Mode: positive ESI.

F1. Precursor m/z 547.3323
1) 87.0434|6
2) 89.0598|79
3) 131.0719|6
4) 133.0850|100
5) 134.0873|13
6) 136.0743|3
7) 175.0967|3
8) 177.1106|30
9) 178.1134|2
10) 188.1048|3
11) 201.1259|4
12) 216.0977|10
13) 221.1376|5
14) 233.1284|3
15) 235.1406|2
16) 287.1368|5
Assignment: Ion formula C24H51O13+; adduct and structure open. Estimated probability 0.99. It comes off at 3.8 min.
Peak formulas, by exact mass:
  m/z 221.1376 C10H21O5+
  m/z 201.1259 C14H17O+
  m/z 177.1106 C8H17O4+
  m/z 133.0850 C6H13O3+
  m/z 89.0598 C4H9O2+
  m/z 87.0434 C4H7O2+

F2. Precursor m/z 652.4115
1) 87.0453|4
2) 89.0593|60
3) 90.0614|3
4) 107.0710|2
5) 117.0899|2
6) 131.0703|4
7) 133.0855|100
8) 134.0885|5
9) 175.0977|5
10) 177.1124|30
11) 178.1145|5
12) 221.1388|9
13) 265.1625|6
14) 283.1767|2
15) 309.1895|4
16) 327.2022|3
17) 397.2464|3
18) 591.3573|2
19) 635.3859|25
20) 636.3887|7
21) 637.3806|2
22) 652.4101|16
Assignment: Level 3: C28H58O15 | [M+NH4]+ | HO-PEG14-OH or isomer | OCCOCCOCCOCCOCCOCCOCCOCCOCCOCCOCCOCCOCCOCCO. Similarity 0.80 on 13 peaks. It comes off at 4.0 min.
Peak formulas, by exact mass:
  m/z 652.4101 precursor
  m/z 635.3859 C28H59O15+ loss of NH3
  m/z 221.1388 C10H21O5+
  m/z 177.1124 C8H17O4+
  m/z 133.0855 C6H13O3+
  m/z 131.0703 C6H11O3+
  m/z 117.0899 C6H13O2+
  m/z 89.0593 C4H9O2+

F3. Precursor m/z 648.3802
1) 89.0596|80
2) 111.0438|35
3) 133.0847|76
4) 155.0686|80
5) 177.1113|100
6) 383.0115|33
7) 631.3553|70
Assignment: Likely formula C28H54O15 ([M+NH4]+, ion C28H58NO15+). Estimated probability 0.91. It comes off at 3.9 min.
Peak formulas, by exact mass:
  m/z 631.3553 C28H55O15+ loss of NH3
  m/z 177.1113 C8H17O4+
  m/z 155.0686 C8H11O3+
  m/z 133.0847 C6H13O3+
  m/z 111.0438 C6H7O2+
  m/z 89.0596 C4H9O2+
Possible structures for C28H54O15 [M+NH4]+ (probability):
  O=C(O)CCCCC(=O)OCCOCCOCCOCCOCCOCCOCCOCCOCCOCCOCCO (0.12)
  O=C(CCCCC(=O)OCCOCCOCCOCCOCCOCCO)OCCOCCOCCOCCOCCO (in silico) (0.05)
  OCCOCCOCCOCCOCCOCCOC1COC2C(OCCOCCOCCOCCOCCO)COC12 (in silico) (0.05)
  something else (0.78)

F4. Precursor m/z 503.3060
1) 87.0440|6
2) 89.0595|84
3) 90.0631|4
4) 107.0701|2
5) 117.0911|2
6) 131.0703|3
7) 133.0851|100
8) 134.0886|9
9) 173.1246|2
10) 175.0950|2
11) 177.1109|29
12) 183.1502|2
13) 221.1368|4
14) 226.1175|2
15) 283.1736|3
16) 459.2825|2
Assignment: [M+H]+, C22H46O12, C(COCCOCCOCCOCCOCCOCCO)OCCOCCOCCOCCO, undecaethylene glycol [level 2]. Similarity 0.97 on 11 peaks. It comes off at 3.7 min.
Peak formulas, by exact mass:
  m/z 459.2825 C20H43O11+ loss of C2H4O
  m/z 283.1736 C12H27O7+ (*OCCOCCOCCOCCOCCOCCO)
  m/z 221.1368 C10H21O5+ (*CCOCCOCCOCCOCCO)
  m/z 177.1109 C8H17O4+ (*CCOCCOCCOCCO)
  m/z 175.0950 C8H15O4+
  m/z 133.0851 C6H13O3+ (*CCOCCOCCO)
  m/z 131.0703 C6H11O3+
  m/z 117.0911 C6H13O2+
  m/z 107.0701 C4H11O3+ (*OCCOCCO)
  m/z 89.0595 C4H9O2+ (*CCOCCO)
  m/z 87.0440 C4H7O2+

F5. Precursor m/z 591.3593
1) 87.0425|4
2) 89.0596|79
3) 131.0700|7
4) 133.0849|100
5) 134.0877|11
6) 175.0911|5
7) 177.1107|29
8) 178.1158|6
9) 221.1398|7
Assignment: Neutral formula C26H54O14 ([M+H]+); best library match HO-PEG13-OH, SMILES OCCOCCOCCOCCOCCOCCOCCOCCOCCOCCOCCOCCOCCO. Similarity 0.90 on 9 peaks. It comes off at 3.9 min.
Peak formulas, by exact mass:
  m/z 177.1107 C8H17O4+ (*CCOCCOCCOCCO)
  m/z 133.0849 C6H13O3+ (*CCOCCOCCO)
  m/z 131.0700 C6H11O3+
  m/z 89.0596 C4H9O2+ (*CCOCCO)
  m/z 87.0425 C4H7O2+

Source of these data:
Source given for the study: food metagenome
MS platform: maXis
Material: Infant_formula_NFS
Extract: ethanol-water (9:1)
Method: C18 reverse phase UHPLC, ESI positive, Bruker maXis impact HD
Food category: food_source_plant
Setting: liquid
Project: GFOP - Food - Beverage - Data set 1
